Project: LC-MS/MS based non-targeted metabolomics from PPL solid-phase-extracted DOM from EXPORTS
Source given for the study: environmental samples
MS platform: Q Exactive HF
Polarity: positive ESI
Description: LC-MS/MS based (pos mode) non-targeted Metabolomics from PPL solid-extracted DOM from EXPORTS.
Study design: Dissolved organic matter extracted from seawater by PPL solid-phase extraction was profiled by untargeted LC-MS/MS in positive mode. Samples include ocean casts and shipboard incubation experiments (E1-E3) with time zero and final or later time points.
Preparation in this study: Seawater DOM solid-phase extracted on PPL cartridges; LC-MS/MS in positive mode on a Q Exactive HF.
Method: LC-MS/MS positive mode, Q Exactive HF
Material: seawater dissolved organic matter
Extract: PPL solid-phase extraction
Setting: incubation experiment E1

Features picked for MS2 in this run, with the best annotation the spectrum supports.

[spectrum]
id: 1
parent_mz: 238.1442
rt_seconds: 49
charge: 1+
#1 94.066/1 [C6H8N+]
#2 108.081/1 [C7H10N+]
#3 124.076/1 [C7H10NO+]
#4 136.062/1
#5 136.076/1 [C8H10NO+]
#6 148.076/1 [C9H10NO+ loss of C4H10O2]
#7 150.091/1 [C9H12NO+ loss of C4H8O2]
#8 162.091/1 [C10H12NO+ loss of C3H8O2]
#9 166.123/4 [C10H16NO+ loss of C3H4O2]
#10 174.092/1 [C11H12NO+ loss of C2H8O2]
#11 174.128/1 [C12H16N+ loss of CH2O2 + H2O]
#12 176.107/1 [C11H14NO+ loss of C2H6O2]
#13 178.086/5 [C10H12NO2+ loss of C3H8O]
#14 178.123/1 [C11H16NO+ loss of C2H4O2]
#15 180.102/1 [C10H14NO2+ loss of C3H6O]
#16 192.103/3 [C11H14NO2+ loss of C2H6O]
#17 194.117/1 [C11H16NO2+ loss of C2H4O]
#18 220.100/3
#19 220.134/3 [C13H18NO2+ loss of H2O]
#20 220.171/1
#21 221.092/1
#22 238.144/100 [precursor]
Interpretation: Composition C13H20NO3+; not identified further.

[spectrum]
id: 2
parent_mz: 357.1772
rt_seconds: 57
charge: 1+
#1 74.097/5 [C4H12N+]
#2 86.097/12 [C5H12N+]
#3 95.061/26 [C5H7N2+]
#4 104.034/4
#5 112.087/100 [C5H10N3+]
#6 122.072/5 [C6H8N3+]
#7 124.076/2
#8 150.040/5 [C4H8NO5+]
#9 172.097/5 [C8H14NO3+]
#10 218.102/12 [C9H16NO5+]
#11 225.171/11 [C11H21N4O+]
#12 235.156/3
#13 265.167/2
#14 339.121/4
#15 357.175/27 [precursor]
Interpretation: C15H25N4O6+; most likely C15H24N4O6 as [M+H]+. No structure assigned.
Chance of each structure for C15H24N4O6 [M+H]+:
- CCC(C)C(NC(=O)C(O)C(O)C(=O)O)C(=O)NCCc1cnc[nH]1 (in silico) (15%)
- something else (85%)

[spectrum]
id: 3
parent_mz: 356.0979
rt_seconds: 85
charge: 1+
#1 74.097/100 [C4H12N+]
#2 111.045/14 [C6H7O2+]
#3 131.086/12 [C10H11+]
#4 202.087/14 [C12H12NO2+]
#5 206.082/14 [C11H12NO3+]
#6 213.091/11 [C14H13O2+]
#7 220.096/24
#8 246.077/12 [C13H12NO4+]
#9 248.092/12 [C13H14NO4+]
#10 250.073/10
#11 274.072/13 [C14H12NO5+ loss of CH6O4]
#12 282.171/15
#13 286.011/12
#14 292.082/29 [C14H14NO6+ loss of CH2O2 + H2O]
#15 292.119/16
#16 294.097/11
#17 303.334/13
#18 310.094/26 [C14H16NO7+ loss of CH2O2]
#19 320.078/26 [C15H14NO7+ loss of 2 H2O]
#20 320.116/14
#21 338.088/29 [C15H16NO8+ loss of H2O]
#22 338.127/22
Interpretation: C15H18NO9+; most likely C15H17NO9 as [M+H]+. No structure assigned.

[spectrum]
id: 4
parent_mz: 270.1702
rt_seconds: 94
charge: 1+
#1 70.066/2 [C4H8N+]
#2 74.097/2 [C4H12N+]
#3 93.070/2 [C7H9+]
#4 99.045/2 [C5H7O2+]
#5 109.065/2 [C7H9O+]
#6 110.060/2 [C6H8NO+]
#7 119.086/2 [C9H11+]
#8 126.055/2 [C6H8NO2+]
#9 126.092/21 [C7H12NO+]
#10 147.080/2 [C10H11O+]
#11 163.075/2
#12 164.071/2
#13 178.086/3
#14 180.102/2 [C10H14NO2+ loss of C4H10O2]
#15 192.138/5 [C12H18NO+ loss of C2H6O3]
#16 206.081/4
#17 210.149/11 [C12H20NO2+ loss of C2H4O2]
#18 224.091/4
#19 252.087/4
#20 252.133/3
#21 252.161/3 [C14H22NO3+ loss of H2O]
#22 270.172/100 [precursor]
Interpretation: Composition C14H24NO4+; not identified further.

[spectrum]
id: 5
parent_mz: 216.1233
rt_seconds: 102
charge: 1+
#1 55.055/9 [C4H7+]
#2 83.050/12 [C5H7O+]
#3 84.045/6 [C4H6NO+]
#4 95.049/8 [C6H7O+]
#5 100.076/16 [C5H10NO+]
#6 111.045/13 [C6H7O2+]
#7 114.091/21 [C6H12NO+]
#8 124.075/10 [C7H10NO+ loss of C3H8O3]
#9 129.056/7 [C6H9O3+ loss of C4H9NO]
#10 142.086/10 [C7H12NO2+ loss of C3H6O2]
#11 142.996/15
#12 154.123/14 [C9H16NO+ loss of CH2O3]
#13 156.066/6 [C7H10NO3+ loss of C3H8O]
#14 156.102/7 [C8H14NO2+ loss of C2H4O2]
#15 165.797/6
#16 170.081/11 [C8H12NO3+ loss of C2H6O]
#17 174.089/6
#18 188.072/9
#19 188.107/7
#20 198.076/12
#21 216.122/100 [precursor]
Interpretation: Composition C10H18NO4+; not identified further.

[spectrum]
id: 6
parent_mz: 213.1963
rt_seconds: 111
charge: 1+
#1 57.071/4 [C4H9+]
#2 60.045/24 [C2H6NO+]
#3 72.045/9 [C3H6NO+]
#4 81.071/16 [C6H9+]
#5 84.081/3
#6 88.076/4 [C4H10NO+]
#7 95.049/4 [C6H7O+]
#8 95.086/12 [C7H11+]
#9 124.076/3
#10 125.060/4
#11 137.133/88 [C10H17+ loss of C2H8N2O]
#12 139.075/3
#13 141.000/8
#14 149.060/4
#15 154.159/4 [C10H20N+ loss of C2H5NO]
#16 158.027/4
#17 167.070/4
#18 167.086/4
#19 168.103/4
#20 185.095/6
#21 196.170/48 [C12H22NO+ loss of NH3]
#22 213.196/100 [precursor]
Interpretation: Composition C12H25N2O+; not identified further.

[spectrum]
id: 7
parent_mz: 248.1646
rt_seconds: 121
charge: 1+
#1 75.045/12 [C3H7O2+]
#2 84.045/2 [C4H6NO+]
#3 88.076/2 [C4H10NO+]
#4 97.065/2 [C6H9O+]
#5 100.076/3 [C5H10NO+]
#6 110.060/4 [C6H8NO+]
#7 125.060/6 [C7H9O2+]
#8 131.086/2 [C10H11+]
#9 142.087/2 [C7H12NO2+]
#10 152.071/2 [C8H10NO2+ loss of C7H12]
#11 157.086/4
#12 190.123/1 [C12H16NO+ loss of C3H6O]
#13 202.087/2
#14 202.124/2 [C13H16NO+ loss of C2H6O]
#15 202.159/1 [C14H20N+ loss of CH2O2]
#16 218.120/5
#17 220.097/1
#18 230.046/1
#19 230.084/2
#20 230.118/3
#21 230.155/2 [C15H20NO+ loss of H2O]
#22 248.165/100 [precursor]
Interpretation: Composition C15H22NO2+; not identified further.

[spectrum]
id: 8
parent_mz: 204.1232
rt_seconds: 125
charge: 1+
#1 55.055/7 [C4H7+]
#2 58.066/5 [C3H8N+]
#3 62.061/28 [C2H8NO+]
#4 73.065/9 [C4H9O+]
#5 82.066/3
#6 83.050/7 [C5H7O+]
#7 97.065/4
#8 104.071/6 [C4H10NO2+]
#9 110.060/6 [C6H8NO+ loss of C3H10O3]
#10 111.045/34 [C6H7O2+ loss of C3H11NO2]
#11 115.076/24 [C6H11O2+ loss of C3H7NO2]
#12 126.092/4 [C7H12NO+ loss of C2H6O3]
#13 129.055/7 [C6H9O3+ loss of C3H9NO]
#14 138.055/2
#15 143.071/9 [C7H11O3+ loss of C2H7NO]
#16 144.066/2
#17 144.102/37 [C7H14NO2+ loss of C2H4O2]
#18 144.139/28
#19 154.086/100 [C8H12NO2+ loss of CH6O2]
#20 161.082/5 [C7H13O4+ loss of C2H5N]
#21 172.097/93 [C8H14NO3+ loss of CH4O]
#22 187.095/2
Interpretation: Composition C9H18NO4+; not identified further.

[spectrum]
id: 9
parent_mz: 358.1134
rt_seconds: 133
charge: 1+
#1 74.097/100 [C4H12N+]
#2 83.086/9 [C6H11+]
#3 95.050/7 [C6H7O+]
#4 100.112/69 [C6H14N+]
#5 109.065/7 [C7H9O+]
#6 114.092/80 [C6H12NO+]
#7 170.081/14 [C8H12NO3+]
#8 189.091/9 [C12H13O2+]
#9 209.165/16
#10 213.195/6
#11 220.097/6 [C12H14NO3+]
#12 227.174/7
#13 232.097/10 [C13H14NO3+]
#14 248.093/9 [C13H14NO4+]
#15 250.108/6 [C13H16NO4+]
#16 266.101/8
#17 276.089/12
#18 294.098/12 [C14H16NO6+ loss of CH2O2 + H2O]
#19 295.117/8
#20 322.093/17 [C15H16NO7+ loss of 2 H2O]
#21 324.750/7
#22 340.103/16 [C15H18NO8+ loss of H2O]
Interpretation: Ion formula probably C15H20NO9+.

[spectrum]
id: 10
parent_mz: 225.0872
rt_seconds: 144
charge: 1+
#1 93.070/2 [C7H9+]
#2 105.070/3 [C8H9+]
#3 109.065/3 [C7H9O+]
#4 123.081/2 [C8H11O+]
#5 124.076/5 [C7H10NO+]
#6 133.065/3 [C9H9O+ loss of CH4N2O3]
#7 133.076/4 [C8H9N2+ loss of C2H4O4]
#8 137.060/2 [C8H9O2+ loss of C2H4N2O2]
#9 138.091/3 [C8H12NO+ loss of C2HNO3]
#10 147.056/3 [C8H7N2O+ loss of C2H6O3]
#11 151.076/3 [C9H11O2+ loss of CH2N2O2]
#12 161.071/23 [C9H9N2O+ loss of CH2O2 + H2O]
#13 161.096/3
#14 179.083/23 [C9H11N2O2+ loss of CH2O2]
#15 180.088/8
#16 180.103/3
#17 189.066/3 [C10H9N2O2+ loss of 2 H2O]
#18 197.097/3
#19 207.077/18 [C10H11N2O3+ loss of H2O]
#20 207.115/5
#21 208.098/2
#22 225.088/100 [precursor]
Interpretation: Composition C10H13N2O4+; not identified further.
Chance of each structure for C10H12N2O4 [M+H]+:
- 3-[5-(2-carboxyethyl)pyrazin-2-yl]propanoic acid, O=C(O)CCc1cnc(CCC(=O)O)cn1 (21%)
- something else (79%)

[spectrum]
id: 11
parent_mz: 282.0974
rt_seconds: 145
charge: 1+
#1 74.097/12
#2 124.076/12 [C7H10NO+]
#3 162.091/12 [C10H12NO+]
#4 178.087/11 [C10H12NO2+]
#5 190.086/40 [C11H12NO2+ loss of C2H4O4]
#6 192.103/14 [C11H14NO2+ loss of C2H2O4]
#7 204.066/15 [C11H10NO3+ loss of C2H6O3]
#8 204.102/14 [C12H14NO2+ loss of CH2O4]
#9 208.098/12 [C11H14NO3+ loss of C2H2O3]
#10 210.149/12
#11 218.081/42 [C12H12NO3+ loss of CH2O2 + H2O]
#12 218.118/39
#13 222.077/13 [C11H12NO4+ loss of C2H4O2]
#14 222.150/13
#15 236.093/25 [C12H14NO4+ loss of CH2O2]
#16 238.180/13
#17 246.077/28 [C13H12NO4+ loss of 2 H2O]
#18 250.107/12
#19 264.087/72 [C13H14NO5+ loss of H2O]
#20 264.124/23
#21 264.161/26
#22 282.097/100 [precursor]
Interpretation: C13H16NO6+; most likely C13H15NO6 as [M+H]+. No structure assigned.

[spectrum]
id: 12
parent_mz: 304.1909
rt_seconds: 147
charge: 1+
#1 56.050/1 [C3H6N+]
#2 74.097/3 [C4H12N+]
#3 123.081/2 [C8H11O+]
#4 128.107/2 [C7H14NO+]
#5 131.086/3 [C10H11+]
#6 162.101/1
#7 166.123/3 [C10H16NO+]
#8 171.117/1 [C13H15+]
#9 187.073/1
#10 203.132/2 [C13H17NO+•]
#11 244.061/1
#12 244.100/1
#13 258.120/2
#14 258.150/2 [C16H20NO2+ loss of C2H6O]
#15 260.166/3 [C16H22NO2+ loss of C2H4O]
#16 276.129/1
#17 286.073/2
#18 286.114/2
#19 286.148/2
#20 286.180/4 [C18H24NO2+ loss of H2O]
#21 286.214/2
#22 304.191/100 [precursor]
Interpretation: Composition C18H26NO3+; not identified further.

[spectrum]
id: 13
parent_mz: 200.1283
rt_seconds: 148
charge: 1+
#1 62.061/8 [C2H8NO+]
#2 67.055/3
#3 69.070/2
#4 83.086/4 [C6H11+]
#5 93.070/4 [C7H9+]
#6 95.086/4 [C7H11+]
#7 98.061/3
#8 110.097/12 [C7H12N+ loss of C3H6O3]
#9 138.091/6 [C8H12NO+ loss of C2H6O2]
#10 139.075/5 [C8H11O2+ loss of C2H7NO]
#11 154.123/5 [C9H16NO+ loss of CH2O2]
#12 156.102/4
#13 182.081/2
#14 182.118/100 [C10H16NO2+ loss of H2O]
#15 183.102/2
#16 200.128/72 [precursor]
Interpretation: Composition C10H18NO3+; not identified further.

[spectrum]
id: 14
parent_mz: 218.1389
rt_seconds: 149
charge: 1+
#1 55.055/3
#2 62.061/36 [C2H8NO+]
#3 69.071/5 [C5H9+]
#4 83.086/21 [C6H11+]
#5 93.071/3
#6 95.086/3
#7 98.060/2
#8 110.097/8 [C7H12N+]
#9 111.081/8 [C7H11O+]
#10 138.092/4
#11 139.075/2
#12 154.123/3
#13 156.102/3
#14 157.086/2
#15 175.097/4
#16 182.118/98 [C10H16NO2+ loss of 2 H2O]
#17 183.102/2
#18 200.128/100 [C10H18NO3+ loss of H2O]
#19 201.112/4 [C10H17O4+ loss of NH3]
Interpretation: Composition C10H20NO4+; not identified further.

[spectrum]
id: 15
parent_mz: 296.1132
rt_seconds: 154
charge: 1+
#1 74.097/21 [C4H12N+]
#2 98.060/10 [C5H8NO+]
#3 133.101/12 [C10H13+]
#4 161.097/10 [C11H13O+]
#5 176.071/18 [C10H10NO2+]
#6 190.086/15 [C11H12NO2+]
#7 204.101/23
#8 205.085/11
#9 206.118/15 [C12H16NO2+ loss of C2H2O4]
#10 218.082/10 [C12H12NO3+ loss of C2H6O3]
#11 222.114/10 [C12H16NO3+ loss of C2H2O3]
#12 224.128/21
#13 232.097/18 [C13H14NO3+ loss of CH2O2 + H2O]
#14 236.092/10 [C12H14NO4+ loss of C2H4O2]
#15 250.107/100 [C13H16NO4+ loss of CH2O2]
#16 260.092/14 [C14H14NO4+ loss of 2 H2O]
#17 268.118/11 [C13H18NO5+ loss of CO]
#18 278.068/12
#19 278.103/43 [C14H16NO5+ loss of H2O]
#20 278.139/13
#21 278.175/10
#22 296.114/42 [precursor]
Interpretation: Composition C14H18NO6+; not identified further.

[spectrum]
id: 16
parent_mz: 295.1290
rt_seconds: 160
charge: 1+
#1 105.070/13 [C8H9+]
#2 119.086/14 [C9H11+]
#3 124.076/100 [C7H10NO+]
#4 133.101/14 [C10H13+]
#5 147.081/14 [C10H11O+]
#6 159.081/15 [C11H11O+]
#7 161.060/14 [C10H9O2+]
#8 161.096/17 [C11H13O+]
#9 175.076/20 [C11H11O2+]
#10 177.091/13 [C11H13O2+]
#11 189.091/20 [C12H13O2+]
#12 192.102/13 [C11H14NO2+]
#13 203.071/12 [C12H11O3+ loss of C2H8N2O2]
#14 203.105/19
#15 206.117/12 [C12H16NO2+ loss of C2H3NO3]
#16 231.101/20
#17 232.098/12 [C13H14NO3+ loss of CH5NO2]
#18 234.113/24 [C13H16NO3+ loss of CH3NO2]
#19 249.123/15
#20 277.117/24
#21 277.155/11
#22 295.128/42 [precursor]
Interpretation: Composition C14H19N2O5+; not identified further.

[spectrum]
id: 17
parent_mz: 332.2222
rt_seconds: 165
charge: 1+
#1 57.071/1 [C4H9+]
#2 58.066/3 [C3H8N+]
#3 74.097/14 [C4H12N+]
#4 110.060/1 [C6H8NO+]
#5 124.076/1 [C7H10NO+]
#6 128.107/1 [C7H14NO+]
#7 131.086/1 [C10H11+]
#8 142.087/2 [C7H12NO2+]
#9 156.102/2 [C8H14NO2+]
#10 160.097/4 [C7H14NO3+]
#11 185.098/1
#12 218.111/2 [C17H14+•]
#13 218.135/3
#14 251.093/2
#15 286.113/2
#16 286.149/1
#17 286.219/1
#18 288.233/3 [C19H30NO+ loss of CO2]
#19 303.323/1
#20 314.143/3
#21 314.212/2 [C20H28NO2+ loss of H2O]
#22 332.223/100 [precursor]
Interpretation: Composition C20H30NO3+; not identified further.

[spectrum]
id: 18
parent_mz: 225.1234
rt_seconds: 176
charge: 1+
#1 91.055/2
#2 95.049/3
#3 105.070/3
#4 107.086/3
#5 109.065/3
#6 119.086/2
#7 123.081/5 [C8H11O+]
#8 137.096/3
#9 151.075/3
#10 151.087/22 [C8H11N2O+ loss of C3H6O2]
#11 161.060/2
#12 161.096/4
#13 165.055/3
#14 165.091/4
#15 175.086/5 [C10H11N2O+ loss of CH6O2]
#16 179.070/5 [C10H11O3+ loss of CH6N2]
#17 179.119/3
#18 183.113/100 [C9H15N2O2+ loss of C2H2O]
#19 193.098/18 [C10H13N2O2+ loss of CH4O]
#20 197.096/3
#21 207.115/18
#22 225.125/8 [precursor]
Interpretation: C11H17N2O3+; most likely C11H16N2O3 as [M+H]+. No structure assigned.

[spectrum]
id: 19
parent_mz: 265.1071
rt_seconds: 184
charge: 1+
#1 93.070/46 [C7H9+]
#2 105.070/56 [C8H9+]
#3 119.086/49 [C9H11+]
#4 124.076/41
#5 131.086/51 [C10H11+]
#6 135.081/53 [C9H11O+]
#7 145.101/76 [C11H13+]
#8 147.081/52 [C10H11O+]
#9 147.117/41 [C11H15+]
#10 149.096/54 [C10H13O+]
#11 159.080/79 [C11H11O+]
#12 161.096/41 [C11H13O+]
#13 163.075/54
#14 173.096/100 [C12H13O+ loss of C2H4O4]
#15 176.108/47
#16 177.091/69 [C11H13O2+ loss of C3H4O3]
#17 191.106/68
#18 201.090/75
#19 205.084/71
#20 219.103/67 [C13H15O3+ loss of CH2O2]
#21 220.097/41
#22 247.103/45
Interpretation: Composition C14H17O5+; not identified further.

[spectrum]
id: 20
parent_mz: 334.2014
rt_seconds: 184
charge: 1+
#1 74.097/8 [C4H12N+]
#2 94.066/2 [C6H8N+]
#3 96.081/2 [C6H10N+]
#4 105.070/1
#5 107.086/2 [C8H11+]
#6 122.060/11 [C7H8NO+]
#7 124.112/6 [C8H14N+]
#8 133.065/1
#9 199.111/1
#10 232.133/1
#11 242.120/1
#12 244.205/1
#13 260.130/1
#14 270.113/1
#15 288.090/1
#16 288.125/4
#17 290.210/1
#18 316.080/1
#19 316.125/5
#20 316.191/33 [C19H26NO3+ loss of H2O]
#21 316.234/1
#22 334.202/100 [precursor]
Interpretation: C19H28NO4+; most likely C19H27NO4 as [M+H]+. No structure assigned.

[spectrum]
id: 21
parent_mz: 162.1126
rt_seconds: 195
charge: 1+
#1 57.071/100 [C4H9+]
#2 62.024/17 [CH4NO2+]
#3 63.045/10 [C2H7O2+ loss of C5H9NO]
#4 88.040/6 [C3H6NO2+ loss of C4H10O]
#5 100.076/9 [C5H10NO+ loss of C2H6O2]
#6 118.087/48 [C5H12NO2+ loss of C2H4O]
#7 138.986/4
#8 139.982/5
#9 144.102/12 [C7H14NO2+ loss of H2O]
#10 162.114/4 [precursor]
Interpretation: Composition C7H16NO3+; not identified further.

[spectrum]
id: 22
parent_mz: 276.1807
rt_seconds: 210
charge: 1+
#1 55.055/3
#2 70.066/12 [C4H8N+]
#3 83.086/5 [C6H11+]
#4 88.076/77 [C4H10NO+]
#5 97.102/8 [C7H13+]
#6 102.055/3
#7 106.087/100 [C4H12NO2+]
#8 107.086/3
#9 125.096/8 [C8H13O+]
#10 155.071/3
#11 189.112/3
#12 195.102/3
#13 213.112/8 [C11H17O4+ loss of C2H9NO]
#14 215.128/29 [C11H19O4+ loss of C2H7NO]
#15 218.918/6
#16 230.082/3
#17 230.119/3
#18 231.119/2
#19 240.159/8 [C13H22NO3+ loss of 2 H2O]
#20 258.078/5
#21 258.115/3
#22 258.170/25 [C13H24NO4+ loss of H2O]
Interpretation: C13H26NO5+; most likely C13H25NO5 as [M+H]+. No structure assigned.
Chance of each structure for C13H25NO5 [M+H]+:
- O=C(O)CCCCCCCC(=O)OCCNCCO (in silico) (19%)
- O=C(O)CCCCCCCC(=O)N(CCO)CCO (in silico) (5%)
- something else (76%)

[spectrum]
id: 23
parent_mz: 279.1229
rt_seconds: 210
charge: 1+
#1 105.070/45 [C8H9+]
#2 119.086/68 [C9H11+]
#3 122.060/64
#4 131.086/46 [C10H11+]
#5 133.102/54 [C10H13+]
#6 135.081/48 [C9H11O+]
#7 140.107/56
#8 145.101/78 [C11H13+]
#9 147.080/55 [C10H11O+]
#10 159.081/61 [C11H11O+]
#11 159.117/65 [C12H15+]
#12 161.096/57 [C11H13O+]
#13 173.096/100 [C12H13O+]
#14 177.091/60 [C11H13O2+]
#15 187.111/81
#16 191.106/69
#17 201.091/46 [C13H13O2+ loss of C2H6O3]
#18 205.086/44 [C12H13O3+ loss of C3H6O2]
#19 205.120/54
#20 215.107/81 [C14H15O2+ loss of CH2O2 + H2O]
#21 233.116/100
#22 261.116/71
Interpretation: Composition C15H19O5+; not identified further.

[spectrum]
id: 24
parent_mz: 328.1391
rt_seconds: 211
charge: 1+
#1 57.071/4
#2 74.097/48 [C4H12N+]
#3 83.050/4 [C5H7O+]
#4 125.023/4 [C6H5O3+]
#5 133.101/4 [C10H13+]
#6 138.091/4 [C8H12NO+]
#7 140.107/100 [C8H14NO+]
#8 153.018/15 [C7H5O4+]
#9 163.075/3
#10 171.029/14 [C7H7O5+]
#11 203.106/4
#12 220.135/4
#13 229.085/4
#14 236.128/3
#15 250.107/5 [C13H16NO4+ loss of C2H6O3]
#16 264.124/7 [C14H18NO4+ loss of CH2O2 + H2O]
#17 265.107/4
#18 278.102/3
#19 292.120/6
#20 293.102/6 [C15H17O6+ loss of H2O + NH3]
#21 310.128/10
#22 310.166/4
Interpretation: Composition C15H22NO7+; not identified further.

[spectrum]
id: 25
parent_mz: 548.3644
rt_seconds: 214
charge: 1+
#1 73.066/2
#2 74.097/14
#3 87.045/8 [C4H7O2+]
#4 89.060/100 [C4H9O2+]
#5 131.070/4
#6 133.086/57 [C6H13O3+]
#7 177.112/15 [C8H17O4+]
#8 217.095/11
#9 221.140/3
#10 303.321/3
Interpretation: C24H54NO12+; most likely C24H50O12 as [M+NH4]+. No structure assigned.
Chance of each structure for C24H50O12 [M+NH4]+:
- CCOCCOCCOCCOCCOCCOCCOCCOCCOCCOCCOCCO (in silico) (13%)
- something else (87%)
